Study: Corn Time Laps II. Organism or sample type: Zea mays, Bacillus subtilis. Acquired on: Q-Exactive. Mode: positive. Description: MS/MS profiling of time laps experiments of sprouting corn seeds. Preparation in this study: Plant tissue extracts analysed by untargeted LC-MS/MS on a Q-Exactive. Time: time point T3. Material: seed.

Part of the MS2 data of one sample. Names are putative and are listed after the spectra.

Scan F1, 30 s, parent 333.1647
abundant, > 20 %: 86.0965 [C5H12N+], 164.1072 [C10H14NO+], 267.1339 [C13H19N2O4+ (loss of CH6O3)], 297.1442 [C14H21N2O5+ (loss of 2 H2O)] | less abundant, 5–20 %: 81.0338 [C5H5O+], 84.0445 [C4H6NO+], 85.0285 [C4H5O2+], 96.0444 [C5H6NO+], 97.0285 [C5H5O2+], 130.0500 [C5H8NO3+], 150.0914 [C9H12NO+], 154.0499 [C7H8NO3+], 157.1336 [C8H17N2O+], 158.1376, 173.1291 [C8H17N2O2+], 186.1241, 189.1237 [C8H17N2O3+], 194.1177 [C11H16NO2+], 202.0706 [C8H12NO5+], 212.1281 [C11H18NO3+], 230.1389 [C11H20NO4+], 249.1230 [C13H17N2O3+ (loss of CH8O4)], 315.1548 [C14H23N2O6+ (loss of H2O)], 333.1644 [precursor] | low abundance, ≤ 5 %: 84.0809, 87.0999, 99.0443 [C5H7O2+], 108.0445, 112.0394, 127.0391 [C6H7O3+], 135.0807, 138.0551 [C7H8NO2+], 147.0768, 168.1022 [C9H14NO2+], 199.1076, 279.1344 [C14H19N2O4+ (loss of 3 H2O)]
Scan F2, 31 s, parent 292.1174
abundant, > 20 %: 91.0542 [C7H7+], 97.0285 [C5H5O2+], 112.0394 [C5H6NO2+], 120.0808 [C8H10N+], 143.0578, 204.1021 [C12H14NO2+ (loss of C3H4O3)], 244.0968 [C14H14NO3+ (loss of CH4O2)], 246.1120 [C14H16NO3+ (loss of CH2O2)], 292.1176 [precursor] | less abundant, 5–20 %: 99.0441 [C5H7O2+], 103.0543 [C8H7+], 107.0492 [C7H7O+], 130.0653 [C9H8N+], 131.0491 [C9H7O+], 146.0964 [C10H12N+], 147.0441 [C9H7O2+], 156.0809 [C11H10N+], 171.0803 [C12H11O+], 174.0914 [C11H12NO+], 192.1019 [C11H14NO2+], 198.0912 [C13H12NO+ (loss of C2H6O4)], 202.0860 [C12H12NO2+ (loss of C3H6O3)], 210.0921 [C14H12NO+ (loss of CH6O4)], 216.1024 [C13H14NO2+ (loss of C2H4O3)], 228.0769, 228.1017 [C14H14NO2+ (loss of CH2O2 + H2O)], 274.0818, 275.1753 | low abundance, ≤ 5 %: 83.0606, 115.0868, 117.0548 [C5H9O3+], 129.0699 [C10H9+], 150.0585, 182.0971 [C13H12N+], 184.0764 [C12H10NO+], 246.0878 [C14H14O4+•]
Scan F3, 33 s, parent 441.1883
abundant, > 20 %: 120.0808 [C8H10N+], 138.0550 [C7H8NO2+], 166.0864 [C9H12NO2+], 168.0657 [C8H10NO3+], 186.0762 [C8H12NO4+], 276.1075 [C11H18NO7+] | less abundant, 5–20 %: 126.0550 [C6H8NO2+], 144.0656 [C6H10NO3+], 405.1666 [C20H25N2O7+ (loss of 2 H2O)] | low abundance, ≤ 5 %: 84.0445, 96.0444, 98.0601 [C5H8NO+], 357.1459
Scan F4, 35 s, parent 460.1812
abundant, > 20 %: 120.0808 [C8H10N+], 166.0863 [C9H12NO2+] | less abundant, 5–20 %: 292.1176 [C15H18NO5+], 310.1278 [C15H20NO6+] | low abundance, ≤ 5 %: 103.0541, 131.0492, 149.0599, 264.1231
Scan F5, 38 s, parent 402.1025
abundant, > 20 %: 86.0966 [C5H12N+], 154.0500 [C7H8NO3+], 210.0764 [C10H12NO4+], 228.0870, 402.1031 [precursor] | less abundant, 5–20 %: 138.0914 [C8H12NO+], 144.0656 [C6H10NO3+], 147.0767 [C5H11N2O3+], 161.0922 [C6H13N2O3+], 164.0710, 180.0656 [C9H10NO3+], 270.0975, 374.1091 [C16H19ClF2N3O3+ (loss of CO)], 384.0911 [C17H17ClF2N3O3+ (loss of H2O)] | low abundance, ≤ 5 %: 80.0497, 84.0446, 110.0600, 120.0806, 126.0552, 130.0501 [C5H8NO3+], 131.1183 [C6H15N2O+], 138.0548, 139.0026, 157.0132, 166.0862, 192.0657, 222.0402, 225.1231, 242.1504, 255.0976, 260.1602, 271.1396, 272.1239, 284.1125, 294.0977, 330.1177 [C15H19ClF2N3O+ (loss of C2O3)]
Scan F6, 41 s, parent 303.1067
abundant, > 20 %: 101.0598 [C5H9O2+] | less abundant, 5–20 %: 81.0337 [C5H5O+], 85.0286 [C4H5O2+], 99.0442 [C5H7O2+], 109.0285 [C6H5O2+], 111.0442 [C6H7O2+], 127.0391 [C6H7O3+], 143.0340 [C6H7O4+], 181.0861 [C10H13O3+], 213.0396 [C9H9O6+ (loss of C4H10O2)], 231.0501 [C9H11O7+ (loss of C4H8O)], 285.0966 [C13H17O7+ (loss of H2O)], 303.1045 [precursor] | low abundance, ≤ 5 %: 87.0077, 97.0286 [C5H5O2+], 145.0494, 199.0968 [C10H15O4+]
Scan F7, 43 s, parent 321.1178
abundant, > 20 %: 81.0337 [C5H5O+], 85.0286 [C4H5O2+], 97.0285 [C5H5O2+], 99.0441 [C5H7O2+], 101.0598 [C5H9O2+], 109.0285 [C6H5O2+], 127.0391 [C6H7O3+] | less abundant, 5–20 %: 87.0078 [C3H3O3+], 105.0183 [C3H5O4+], 181.0860 [C10H13O3+], 199.0965 [C10H15O4+], 213.0396, 231.0501 [C9H11O7+ (loss of C4H10O2)], 285.0966 [C13H17O7+ (loss of 2 H2O)], 303.1069 [C13H19O8+ (loss of H2O)] | low abundance, ≤ 5 %: 111.0441 [C6H7O2+], 129.0183, 145.0495 [C6H9O4+], 153.0912, 155.0705, 157.0862 [C8H13O3+], 169.0861, 189.0394
Scan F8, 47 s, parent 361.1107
abundant, > 20 %: 317.1206 [C12H22NaO8+ (loss of CO2)], 361.1111 [precursor] | less abundant, 5–20 %: 164.0344, 275.1103 [C10H20NaO7+ (loss of C3H2O3)] | low abundance, ≤ 5 %: 86.0966, 113.0575, 182.0450, 185.0424, 227.0528 [C8H12NaO6+], 258.0696, 299.1098 [C12H20NaO7+ (loss of CH2O3)]
Scan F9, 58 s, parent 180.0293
abundant, > 20 %: 96.0444 [C5H6NO+ (loss of C3O3)], 152.0343 [C7H6NO3+ (loss of CO)], 180.0293 [precursor] | less abundant, 5–20 %: 81.0337 [C5H5O+ (loss of C3HNO3)], 124.0394 [C6H6NO2+ (loss of C2O2)], 135.0315 [C7H5NO2+•] | low abundance, ≤ 5 %: 82.0290, 106.0287, 108.0445 [C6H6NO+ (loss of C2O3)], 109.0285 [C6H5O2+ (loss of C2HNO2)], 127.0387, 134.0964, 151.0266, 153.0423
Scan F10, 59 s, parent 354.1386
abundant, > 20 %: 85.0286 [C4H5O2+], 87.0078 [C3H3O3+], 97.0285 [C5H5O2+], 105.0183 [C3H5O4+], 109.0285 [C6H5O2+], 127.0390 [C6H7O3+], 145.0497 [C6H9O4+], 159.0290 [C6H7O5+], 231.0502 | less abundant, 5–20 %: 81.0336 [C5H5O+], 99.0441 [C5H7O2+], 146.0602, 155.0704 [C8H11O3+], 197.0813 [C10H13O4+], 213.0389, 249.0622, 301.0914 [C13H17O8+ (loss of 2 H2O + NH3)] | low abundance, ≤ 5 %: 110.0714, 129.0181, 147.0287, 174.0551 [C10H8NO2+], 192.0653, 207.1125, 283.0802
Scan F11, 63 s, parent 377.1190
abundant, > 20 %: 152.0344 [C7H6NO3+], 180.0293 [C8H6NO4+], 198.0399 [C8H8NO5+] | low abundance, ≤ 5 %: 85.0286, 96.0445, 124.0390, 215.0814, 309.0855
Scan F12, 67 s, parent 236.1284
abundant, > 20 %: 190.1228 [C12H16NO+ (loss of CH2O2)] | less abundant, 5–20 %: 119.0731 [C8H9N+•], 172.1123 [C12H14N+ (loss of CH2O2 + H2O)], 236.1283 [precursor] | low abundance, ≤ 5 %: 87.0680, 91.0543, 120.0808, 131.0492, 142.0500, 188.0555
Scan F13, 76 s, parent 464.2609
abundant, > 20 %: 86.0966 [C5H12N+], 164.1072 [C10H14NO+], 194.1179 [C11H16NO2+], 212.1283 [C11H18NO3+], 230.1389 [C11H20NO4+], 277.1908, 305.1854 [C17H25N2O3+], 307.2018 [C17H27N2O3+], 380.2183 [C19H30N3O5+ (loss of CH8O4)], 410.2287 [C20H32N3O6+ (loss of 3 H2O)] | less abundant, 5–20 %: 96.0445 [C5H6NO+], 140.0706 [C7H10NO2+], 196.1336 [C11H18NO2+], 199.1805 [C11H23N2O+], 227.1758 [C12H23N2O2+], 263.1759, 267.1340, 289.1912 [C17H25N2O2+], 297.1424, 325.2121 [C17H29N2O4+], 335.1963 [C18H27N2O4+], 392.2184 [C20H30N3O5+ (loss of H8O4)], 428.2345, 446.2472 | low abundance, ≤ 5 %: 85.0283 [C4H5O2+], 97.0284, 178.1222, 182.1172, 248.1495 [C11H22NO5+], 261.1953, 279.2059, 291.1700, 311.1955, 317.1862, 343.2234 [C17H31N2O5+], 464.2554 [precursor]
Scan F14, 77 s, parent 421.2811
abundant, > 20 %: 112.1122 [C7H14N+], 129.1387 [C7H17N2+], 130.0864 [C6H12NO2+], 147.0442 [C9H7O2+], 201.1598 [C10H21N2O2+], 421.2814 [precursor] | less abundant, 5–20 %: 204.1022 [C12H14NO2+], 275.1762 [C16H23N2O2+], 275.2438 [C13H31N4O2+], 347.1974 [C19H27N2O4+ (loss of C3H10N2)] | low abundance, ≤ 5 %: 84.0810 [C5H10N+], 91.0544, 102.0550, 112.0760 [C6H10NO+], 119.0492 [C8H7O+], 129.1022, 183.1493 [C10H19N2O+], 213.1236 [C10H17N2O3+], 218.1181 [C13H16NO2+], 404.2550 [C22H34N3O4+ (loss of NH3)]
Scan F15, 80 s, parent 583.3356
abundant, > 20 %: 84.0809 [C5H10N+], 98.0964 [C6H12N+], 130.0864 [C6H12NO2+], 147.0441 [C9H7O2+], 199.1437 [C10H19N2O2+], 201.1600 [C10H21N2O2+], 345.1815 [C19H25N2O4+], 376.2231 [C20H30N3O4+], 390.2386 [C21H32N3O4+], 421.2812 [C22H37N4O4+], 547.3119 [C28H43N4O7+ (loss of 2 H2O)], 583.3345 [precursor] | less abundant, 5–20 %: 112.0755 [C6H10NO+], 112.1123 [C7H14N+], 129.1386 [C7H17N2+], 218.1183 [C13H16NO2+], 230.1864 [C11H24N3O2+], 244.2021 [C12H26N3O2+], 347.1949 [C19H27N2O4+], 511.2884, 529.3071, 565.3207 [C28H45N4O8+ (loss of H2O)] | low abundance, ≤ 5 %: 86.0967, 103.0142, 110.0962 [C7H12N+], 141.1376, 164.0347, 204.1019 [C12H14NO2+], 220.1183 [C9H18NO5+], 221.9521, 231.1679, 261.1591 [C15H21N2O2+], 404.2570, 462.9613, 467.4519, 499.2880 [C26H43O9+ (loss of C2H4N4)]
Scan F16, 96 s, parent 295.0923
abundant, > 20 %: 120.0808 [C8H10N+], 136.0757 [C8H10NO+], 166.0863 [C9H12NO2+], 197.0557 [C8H9N2O4+ (loss of C5H6O2)], 295.0921 [precursor] | less abundant, 5–20 %: 84.0445 [C4H6NO+], 85.0285 [C4H5O2+], 86.0965, 130.0499 [C5H8NO3+], 137.0233 [C7H5O3+], 138.0549 [C7H8NO2+], 155.0339 [C7H7O4+], 159.0765 [C6H11N2O3+], 170.0448 [C7H8NO4+], 184.0606 [C8H10NO4+], 186.0914 [C12H12NO+], 232.0968, 267.0974 [C12H15N2O5+ (loss of CO)], 278.1017 | low abundance, ≤ 5 %: 86.0601 [C4H8NO+], 88.0394, 91.0542, 110.0601, 114.0550, 119.0491 [C8H7O+], 126.0550, 127.0390, 131.0491 [C9H7O+], 132.0655, 136.0397 [C7H6NO2+], 149.0599, 154.0498, 221.0921, 235.0714, 249.1595, 277.0817 [C13H13N2O5+ (loss of H2O)]
Scan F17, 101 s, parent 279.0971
abundant, > 20 %: 87.0441 [C4H7O2+], 166.0499 [C8H8NO3+], 193.0608 [C9H9N2O3+ (loss of C4H6O2)], 279.0972 [precursor] | less abundant, 5–20 %: 138.0550 [C7H8NO2+], 150.0550 [C8H8NO2+] | low abundance, ≤ 5 %: 96.0443, 110.0600 [C6H8NO+], 149.0709 [C8H9N2O+], 165.0659, 235.1082
Scan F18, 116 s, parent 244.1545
abundant, > 20 %: 130.0863 [C6H12NO2+], 244.1543 [precursor] | less abundant, 5–20 %: 198.1126 [C10H16NO3+ (loss of C2H6O)] | low abundance, ≤ 5 %: 84.0445, 86.0967 [C5H12N+], 112.0754, 116.0704, 138.0552, 138.0912 [C8H12NO+], 139.0580, 166.0499, 167.0536, 180.1024, 226.1079

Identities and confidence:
F1 (333.1647): The ion is C14H25N2O7+. Estimated probability 0.99.
F2 (292.1174): Best ion formula, uncertain: C15H18NO5+.
F3 (441.1883): Likely formula C20H28N2O9 ([M+H]+, ion C20H29N2O9+).
F4 (460.1812): The ion is C20H30NO11+. Estimated probability 1.00.
F5 (402.1025): C17H19ClF2N3O4+ fits the precursor and fragments; [M+H]+ of C17H18ClF2N3O4. Structure not assigned.
F6 (303.1067): The ion is C13H19O8+. Another ion of the same compound would help confirm this.
F7 (321.1178): The ion is C13H21O9+. Estimated probability 0.99.
F8 (361.1107): Likely formula C13H22O10 ([M+Na]+, ion C13H22NaO10+). Estimated probability 0.96.
F9 (180.0293): The ion is C8H6NO4+. Estimated probability 0.99.
F10 (354.1386): Likely formula C13H20O10 ([M+NH4]+, ion C13H24NO10+). Estimated probability 0.99.
F11 (377.1190): Likely formula C14H17NO10 ([M+NH4]+, ion C14H21N2O10+).
Ranked candidates for C14H17NO10 [M+NH4]+: TRIBOA-glucoside, O=C1C(OC2OC(CO)C(O)C(O)C2O)Oc2cc(O)ccc2N1O (0.38) | Triglochinin, N#CC(OC1OC(CO)C(O)C(O)C1O)=C(C=CC(=O)O)CC(=O)O (0.03) | not listed (0.59)
F12 (236.1284): Likely formula C13H17NO3 ([M+H]+, ion C13H18NO3+).
Ranked candidates for C13H17NO3 [M+H]+: CC(=O)C(C)NC(Cc1ccccc1)C(=O)O (in silico) (0.19) | not listed (0.81)
F13 (464.2609): Likely formula C20H37N3O9 ([M+H]+, ion C20H38N3O9+). Class: Carboxylic acids and derivatives. Estimated probability 0.98.
Ranked candidates for C20H37N3O9 [M+H]+: CC(C)CC(NCC(=O)C(O)C(O)C(O)CO)C(=O)NC(CC(C)C)C(=O)NCC(=O)O (in silico) (0.11) | not listed (0.89)
F14 (421.2811): The ion is C22H37N4O4+. Possibly an in-source product of F15.
F15 (583.3356): Likely formula C28H46N4O9 ([M+H]+, ion C28H47N4O9+). Class: Cinnamic acids and derivatives.
F16 (295.0923): The ion is C13H15N2O6+.
F17 (279.0971): Formula C13H14N2O5 ([M+H]+), rings plus double bonds: 8. No structure assigned.
F18 (244.1545): The ion is C12H22NO4+.
